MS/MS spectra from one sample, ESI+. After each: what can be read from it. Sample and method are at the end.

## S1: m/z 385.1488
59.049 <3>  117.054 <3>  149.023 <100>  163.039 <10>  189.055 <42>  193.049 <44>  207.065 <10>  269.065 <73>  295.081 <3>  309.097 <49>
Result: C18H25O9+; most likely C18H24O9 as [M+H]+. No structure assigned. Class: Benzene and substituted derivatives. Confidence 0.94. Observed at 10.3 min.
Peaks: m/z 309.097 C15H17O7+ (loss of C3H8O2); m/z 269.065 C12H13O7+; m/z 207.065 C11H11O4+; m/z 193.049 C10H9O4+; m/z 189.055 C11H9O3+; m/z 163.039 C9H7O3+; m/z 149.023 C8H5O3+

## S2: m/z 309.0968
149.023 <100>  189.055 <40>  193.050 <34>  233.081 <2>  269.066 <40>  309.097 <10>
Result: The ion is C15H17O7+. Confidence 0.99. Observed at 10.3 min.
Peaks: m/z 309.097 precursor; m/z 269.066 C12H13O7+ (loss of C3H4); m/z 193.050 C10H9O4+; m/z 189.055 C11H9O3+; m/z 149.023 C8H5O3+

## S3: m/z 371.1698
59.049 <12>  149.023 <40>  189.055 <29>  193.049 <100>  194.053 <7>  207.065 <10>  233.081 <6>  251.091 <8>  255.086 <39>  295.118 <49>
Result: C18H27O8+; most likely C18H26O8 as [M+H]+. No structure assigned. Class: Benzene and substituted derivatives. Confidence 0.97. Observed at 10.1 min.
Peaks: m/z 295.118 C15H19O6+ (loss of C3H8O2); m/z 255.086 C12H15O6+; m/z 251.091 C13H15O5+; m/z 207.065 C11H11O4+; m/z 193.049 C10H9O4+; m/z 189.055 C11H9O3+; m/z 149.023 C8H5O3+; m/z 59.049 C3H7O+

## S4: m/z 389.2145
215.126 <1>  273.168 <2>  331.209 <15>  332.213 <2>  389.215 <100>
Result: C17H34NaO8+; most likely C17H34O8 as [M+Na]+. No structure assigned. Confidence 0.99. Observed at 9.3 min.
Peaks: m/z 389.215 precursor; m/z 331.209 C15H32NaO6+ (loss of C2H2O2); m/z 273.168 C12H26NaO5+
Candidates for C17H34O8 [M+Na]+, with the chance of each: CC(O)COC(C)COC(C)COC(C)COC(C)COCC(=O)O (in silico) 0.09; CC(CO)OCC(C)OCC(C)OCC(C)OCC(C)OCC(=O)O (in silico) 0.07; none of these 0.84

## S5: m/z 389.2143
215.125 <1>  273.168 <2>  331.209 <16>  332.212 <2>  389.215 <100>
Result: C17H34NaO8+; most likely C17H34O8 as [M+Na]+. No structure assigned. Confidence 0.99. Observed at 9.3 min.
Peaks: m/z 389.215 precursor; m/z 331.209 C15H32NaO6+ (loss of C2H2O2); m/z 273.168 C12H26NaO5+
Candidates for C17H34O8 [M+Na]+, with the chance of each: CC(O)COC(C)COC(C)COC(C)COC(C)COCC(=O)O (in silico) 0.09; CC(CO)OCC(C)OCC(C)OCC(C)OCC(C)OCC(=O)O (in silico) 0.07; none of these 0.84

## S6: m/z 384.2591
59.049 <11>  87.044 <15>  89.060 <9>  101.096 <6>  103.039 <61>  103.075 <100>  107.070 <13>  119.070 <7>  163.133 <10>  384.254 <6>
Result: C17H38NO8+; most likely C17H34O8 as [M+NH4]+. No structure assigned. Class: Carboxylic acids and derivatives. Confidence 0.98. Observed at 9.8 min.
Peaks: m/z 163.133 C8H19O3+; m/z 119.070 C5H11O3+; m/z 107.070 C4H11O3+; m/z 103.075 C5H11O2+; m/z 103.039 C4H7O3+; m/z 101.096 C6H13O+; m/z 89.060 C4H9O2+; m/z 87.044 C4H7O2+; m/z 59.049 C3H7O+

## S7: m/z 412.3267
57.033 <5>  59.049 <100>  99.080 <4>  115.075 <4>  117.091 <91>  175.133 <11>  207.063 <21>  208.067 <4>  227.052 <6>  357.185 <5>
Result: C20H46NO7+; most likely C20H42O7 as [M+NH4]+. No structure assigned. Class: Organooxygen compounds. Confidence 0.98. Observed at 9.9 min.
Peaks: m/z 175.133 C9H19O3+; m/z 117.091 C6H13O2+; m/z 115.075 C6H11O2+; m/z 59.049 C3H7O+; m/z 57.033 C3H5O+
Candidates for C20H42O7 [M+NH4]+, with the chance of each: CCOC(C)COC(C)COC(C)COC(C)COC(C)COC(C)CO 0.24; CCOCC(C)OCC(C)OCC(C)OCC(C)OCC(C)OCC(C)O 0.20; none of these 0.56

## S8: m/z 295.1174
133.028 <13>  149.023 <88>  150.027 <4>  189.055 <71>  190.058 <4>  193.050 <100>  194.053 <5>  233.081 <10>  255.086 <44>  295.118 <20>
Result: The ion is C15H19O6+. Class: Benzene and substituted derivatives. Confidence 0.99. Observed at 10.2 min.
Peaks: m/z 295.118 precursor; m/z 255.086 C12H15O6+ (loss of C3H4); m/z 233.081 C13H13O4+ (loss of C2H6O2); m/z 193.050 C10H9O4+; m/z 189.055 C11H9O3+; m/z 149.023 C8H5O3+; m/z 133.028 C8H5O2+

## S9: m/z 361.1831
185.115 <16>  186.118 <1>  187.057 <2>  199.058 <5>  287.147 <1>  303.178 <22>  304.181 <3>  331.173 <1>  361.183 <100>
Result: C15H30NaO8+; most likely C15H30O8 as [M+Na]+. No structure assigned. Confidence 0.95. Observed at 9.8 min.
Peaks: m/z 361.183 precursor; m/z 331.173 C14H28NaO7+ (loss of CH2O); m/z 303.178 C13H28NaO6+ (loss of C2H2O2); m/z 199.058 C7H12NaO5+; m/z 187.057 C6H12NaO5+; m/z 185.115 C8H18NaO3+

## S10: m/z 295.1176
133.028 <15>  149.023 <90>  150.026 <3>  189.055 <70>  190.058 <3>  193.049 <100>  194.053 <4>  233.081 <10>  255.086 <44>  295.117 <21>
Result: The ion is C15H19O6+. Class: Benzene and substituted derivatives. Confidence 0.99. Observed at 10.0 min.
Peaks: m/z 295.117 precursor; m/z 255.086 C12H15O6+ (loss of C3H4); m/z 233.081 C13H13O4+ (loss of C2H6O2); m/z 193.049 C10H9O4+; m/z 189.055 C11H9O3+; m/z 149.023 C8H5O3+; m/z 133.028 C8H5O2+

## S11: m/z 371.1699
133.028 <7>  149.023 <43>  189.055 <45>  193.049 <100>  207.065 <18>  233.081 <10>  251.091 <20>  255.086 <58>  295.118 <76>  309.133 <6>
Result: The ion is C18H27O8+. Class: Benzene and substituted derivatives. Confidence 0.97. Observed at 9.8 min.
Peaks: m/z 309.133 C16H21O6+ (loss of C2H6O2); m/z 295.118 C15H19O6+ (loss of C3H8O2); m/z 255.086 C12H15O6+; m/z 251.091 C13H15O5+; m/z 207.065 C11H11O4+; m/z 193.049 C10H9O4+; m/z 189.055 C11H9O3+; m/z 149.023 C8H5O3+; m/z 133.028 C8H5O2+

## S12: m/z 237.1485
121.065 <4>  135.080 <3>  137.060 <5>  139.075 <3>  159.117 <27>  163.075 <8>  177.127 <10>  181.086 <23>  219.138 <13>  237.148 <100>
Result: The ion is C14H21O3+. Confidence 1.00. Observed at 10.1 min.
Peaks: m/z 237.148 precursor; m/z 219.138 C14H19O2+ (loss of H2O); m/z 181.086 C10H13O3+ (loss of C4H8); m/z 177.127 C12H17O+ (loss of C2H4O2); m/z 163.075 C10H11O2+ (loss of C4H10O); m/z 159.117 C12H15+ (loss of C2H6O3); m/z 139.075 C8H11O2+ (loss of C6H10O); m/z 137.060 C8H9O2+; m/z 135.080 C9H11O+; m/z 121.065 C8H9O+

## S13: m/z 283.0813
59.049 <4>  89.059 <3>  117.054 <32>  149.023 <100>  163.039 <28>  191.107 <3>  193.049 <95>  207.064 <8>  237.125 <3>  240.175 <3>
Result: C13H15O7+; most likely C13H14O7 as [M+H]+. No structure assigned. Class: Benzene and substituted derivatives. Confidence 0.95. Observed at 9.2 min.
Peaks: m/z 207.064 C11H11O4+ (loss of C2H4O3); m/z 193.049 C10H9O4+ (loss of C3H6O3); m/z 163.039 C9H7O3+; m/z 149.023 C8H5O3+; m/z 117.054 C5H9O3+; m/z 59.049 C3H7O+

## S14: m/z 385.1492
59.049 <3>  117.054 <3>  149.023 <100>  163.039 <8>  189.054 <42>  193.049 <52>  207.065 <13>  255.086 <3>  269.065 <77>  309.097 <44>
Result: C18H25O9+; most likely C18H24O9 as [M+H]+. No structure assigned. Class: Benzene and substituted derivatives. Confidence 0.94. Observed at 10.4 min.
Peaks: m/z 309.097 C15H17O7+ (loss of C3H8O2); m/z 269.065 C12H13O7+; m/z 207.065 C11H11O4+; m/z 193.049 C10H9O4+; m/z 189.054 C11H9O3+; m/z 163.039 C9H7O3+; m/z 149.023 C8H5O3+

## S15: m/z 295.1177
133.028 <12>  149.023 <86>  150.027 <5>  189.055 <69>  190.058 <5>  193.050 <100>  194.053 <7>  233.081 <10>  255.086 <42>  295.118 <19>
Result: The ion is C15H19O6+. Class: Benzene and substituted derivatives. Confidence 0.99. Observed at 10.0 min.
Peaks: m/z 295.118 precursor; m/z 255.086 C12H15O6+ (loss of C3H4); m/z 233.081 C13H13O4+ (loss of C2H6O2); m/z 193.050 C10H9O4+; m/z 189.055 C11H9O3+; m/z 149.023 C8H5O3+; m/z 133.028 C8H5O2+

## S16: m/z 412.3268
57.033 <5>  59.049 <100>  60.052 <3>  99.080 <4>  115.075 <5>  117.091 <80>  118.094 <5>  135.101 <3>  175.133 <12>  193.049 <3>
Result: C20H46NO7+; most likely C20H42O7 as [M+NH4]+. No structure assigned. Class: Organooxygen compounds. Confidence 0.99. Observed at 10.0 min.
Peaks: m/z 175.133 C9H19O3+; m/z 117.091 C6H13O2+; m/z 115.075 C6H11O2+; m/z 59.049 C3H7O+; m/z 57.033 C3H5O+
Candidates for C20H42O7 [M+NH4]+, with the chance of each: CCOC(C)COC(C)COC(C)COC(C)COC(C)COC(C)CO 0.24; CCOCC(C)OCC(C)OCC(C)OCC(C)OCC(C)OCC(C)O 0.20; none of these 0.56

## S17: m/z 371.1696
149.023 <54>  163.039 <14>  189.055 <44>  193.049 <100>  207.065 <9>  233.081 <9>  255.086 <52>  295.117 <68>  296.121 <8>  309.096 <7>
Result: C18H27O8+; most likely C18H26O8 as [M+H]+. No structure assigned. Class: Benzene and substituted derivatives. Confidence 0.97. Observed at 10.0 min.
Peaks: m/z 309.096 C15H17O7+ (loss of C3H10O); m/z 295.117 C15H19O6+ (loss of C3H8O2); m/z 255.086 C12H15O6+; m/z 207.065 C11H11O4+; m/z 193.049 C10H9O4+; m/z 189.055 C11H9O3+; m/z 163.039 C9H7O3+; m/z 149.023 C8H5O3+

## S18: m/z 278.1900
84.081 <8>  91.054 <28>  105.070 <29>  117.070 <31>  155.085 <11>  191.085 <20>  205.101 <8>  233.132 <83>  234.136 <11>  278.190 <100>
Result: Putatively Amitriptyline (C20H23N, [M+H]+): CN(C)CCC=C1c2ccccc2CCc2ccccc21. Observed at 10.2 min.
Peaks: m/z 278.190 precursor; m/z 233.132 C18H17+ (loss of C2H7N); m/z 205.101 C16H13+ (loss of C4H11N); m/z 191.085 C15H11+ (loss of C5H13N); m/z 155.085 C12H11+; m/z 117.070 C9H9+; m/z 105.070 C8H9+; m/z 91.054 C7H7+ benzyl/tropylium; m/z 84.081 C5H10N+

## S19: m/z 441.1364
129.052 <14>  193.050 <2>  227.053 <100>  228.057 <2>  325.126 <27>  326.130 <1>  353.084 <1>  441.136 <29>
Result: C18H26NaO11+; most likely C18H26O11 as [M+Na]+. No structure assigned. Class: Carboxylic acids and derivatives. Confidence 0.99. Observed at 9.3 min.
Peaks: m/z 441.136 precursor; m/z 325.126 C14H22NaO7+; m/z 227.053 C8H12NaO6+; m/z 129.052 C4H10NaO3+

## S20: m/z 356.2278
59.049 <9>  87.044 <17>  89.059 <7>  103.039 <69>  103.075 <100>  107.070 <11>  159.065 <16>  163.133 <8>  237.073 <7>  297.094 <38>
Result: C15H34NO8+; most likely C15H30O8 as [M+NH4]+. No structure assigned. Confidence 0.97. Observed at 9.8 min.
Peaks: m/z 163.133 C8H19O3+; m/z 159.065 C7H11O4+; m/z 107.070 C4H11O3+; m/z 103.075 C5H11O2+; m/z 103.039 C4H7O3+; m/z 89.059 C4H9O2+; m/z 87.044 C4H7O2+; m/z 59.049 C3H7O+

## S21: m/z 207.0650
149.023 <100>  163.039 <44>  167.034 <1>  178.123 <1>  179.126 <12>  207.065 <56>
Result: The ion is C11H11O4+. Confidence 0.99. Observed at 9.4 min.
Peaks: m/z 207.065 precursor; m/z 163.039 C9H7O3+ (loss of C2H4O); m/z 149.023 C8H5O3+ (loss of C3H6O)

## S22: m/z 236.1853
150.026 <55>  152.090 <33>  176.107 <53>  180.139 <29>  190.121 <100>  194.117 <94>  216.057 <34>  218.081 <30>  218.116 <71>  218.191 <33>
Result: Unassigned. Observed at 10.3 min.

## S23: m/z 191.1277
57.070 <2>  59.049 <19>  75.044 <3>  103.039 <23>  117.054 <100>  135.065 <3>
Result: C9H19O4+; most likely C9H18O4 as [M+H]+. No structure assigned. Confidence 0.94. Observed at 10.1 min.
Peaks: m/z 117.054 C5H9O3+ (loss of C4H10O); m/z 103.039 C4H7O3+ (loss of C5H12O); m/z 59.049 C3H7O+

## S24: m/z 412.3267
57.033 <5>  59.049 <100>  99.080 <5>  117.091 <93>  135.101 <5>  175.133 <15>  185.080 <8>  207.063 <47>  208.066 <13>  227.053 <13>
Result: C20H46NO7+; most likely C20H42O7 as [M+NH4]+. No structure assigned. Class: Organooxygen compounds. Confidence 0.96. Observed at 9.9 min.
Peaks: m/z 185.080 C9H13O4+; m/z 175.133 C9H19O3+; m/z 135.101 C6H15O3+; m/z 117.091 C6H13O2+; m/z 99.080 C6H11O+; m/z 59.049 C3H7O+; m/z 57.033 C3H5O+
Candidates for C20H42O7 [M+NH4]+, with the chance of each: CCOC(C)COC(C)COC(C)COC(C)COC(C)COC(C)CO 0.24; CCOCC(C)OCC(C)OCC(C)OCC(C)OCC(C)OCC(C)O 0.20; none of these 0.56

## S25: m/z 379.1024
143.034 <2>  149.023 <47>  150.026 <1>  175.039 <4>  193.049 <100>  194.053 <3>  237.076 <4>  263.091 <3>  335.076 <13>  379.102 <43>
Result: Ion formula probably C18H19O9+. Confidence 0.76. Observed at 10.1 min.
Peaks: m/z 379.102 precursor; m/z 335.076 C16H15O8+ (loss of C2H4O); m/z 237.076 C12H13O5+; m/z 193.049 C10H9O4+; m/z 149.023 C8H5O3+

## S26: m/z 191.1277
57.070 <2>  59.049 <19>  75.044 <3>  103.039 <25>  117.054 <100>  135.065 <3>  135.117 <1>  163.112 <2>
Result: C9H19O4+; most likely C9H18O4 as [M+H]+. No structure assigned. Confidence 0.94. Observed at 10.1 min.
Peaks: m/z 117.054 C5H9O3+ (loss of C4H10O); m/z 103.039 C4H7O3+ (loss of C5H12O); m/z 59.049 C3H7O+

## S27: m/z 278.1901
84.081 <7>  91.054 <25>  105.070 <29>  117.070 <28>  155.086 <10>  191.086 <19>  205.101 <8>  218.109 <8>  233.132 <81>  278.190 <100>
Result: Level 2: Amitriptyline | C20H23N | [M+H]+ | CN(C)CCC=C1c2ccccc2CCc2ccccc21. Belongs to Dibenzocycloheptenes. Observed at 10.4 min.
Peaks: m/z 278.190 precursor; m/z 233.132 C18H17+ (loss of C2H7N); m/z 205.101 C16H13+ (loss of C4H11N); m/z 191.086 C15H11+ (loss of C5H13N); m/z 155.086 C12H11+; m/z 117.070 C9H9+; m/z 105.070 C8H9+; m/z 91.054 C7H7+ benzyl/tropylium; m/z 84.081 C5H10N+

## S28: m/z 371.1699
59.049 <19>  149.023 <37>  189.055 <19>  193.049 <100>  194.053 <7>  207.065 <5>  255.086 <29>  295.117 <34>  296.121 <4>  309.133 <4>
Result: C18H27O8+; most likely C18H26O8 as [M+H]+. No structure assigned. Class: Benzene and substituted derivatives. Confidence 0.97. Observed at 10.2 min.
Peaks: m/z 309.133 C16H21O6+ (loss of C2H6O2); m/z 295.117 C15H19O6+ (loss of C3H8O2); m/z 255.086 C12H15O6+; m/z 207.065 C11H11O4+; m/z 193.049 C10H9O4+; m/z 189.055 C11H9O3+; m/z 149.023 C8H5O3+; m/z 59.049 C3H7O+

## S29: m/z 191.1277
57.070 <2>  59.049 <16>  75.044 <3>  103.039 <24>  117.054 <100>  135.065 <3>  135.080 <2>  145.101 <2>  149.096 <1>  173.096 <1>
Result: C9H19O4+; most likely C9H18O4 as [M+H]+. No structure assigned. Confidence 0.95. Observed at 10.3 min.
Peaks: m/z 117.054 C5H9O3+ (loss of C4H10O); m/z 103.039 C4H7O3+ (loss of C5H12O); m/z 59.049 C3H7O+

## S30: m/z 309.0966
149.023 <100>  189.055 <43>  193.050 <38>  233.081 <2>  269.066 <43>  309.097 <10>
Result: The ion is C15H17O7+. Confidence 0.99. Observed at 10.3 min.
Peaks: m/z 309.097 precursor; m/z 269.066 C12H13O7+ (loss of C3H4); m/z 193.050 C10H9O4+; m/z 189.055 C11H9O3+; m/z 149.023 C8H5O3+

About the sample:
Source given for the study: environmental samples
Instrument: Q Exactive
Preparation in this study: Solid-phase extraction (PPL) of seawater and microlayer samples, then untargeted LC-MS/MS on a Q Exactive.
Material: filter
Extract: solid-phase extraction (PPL)
Setting: seaspray mesocosm
Title: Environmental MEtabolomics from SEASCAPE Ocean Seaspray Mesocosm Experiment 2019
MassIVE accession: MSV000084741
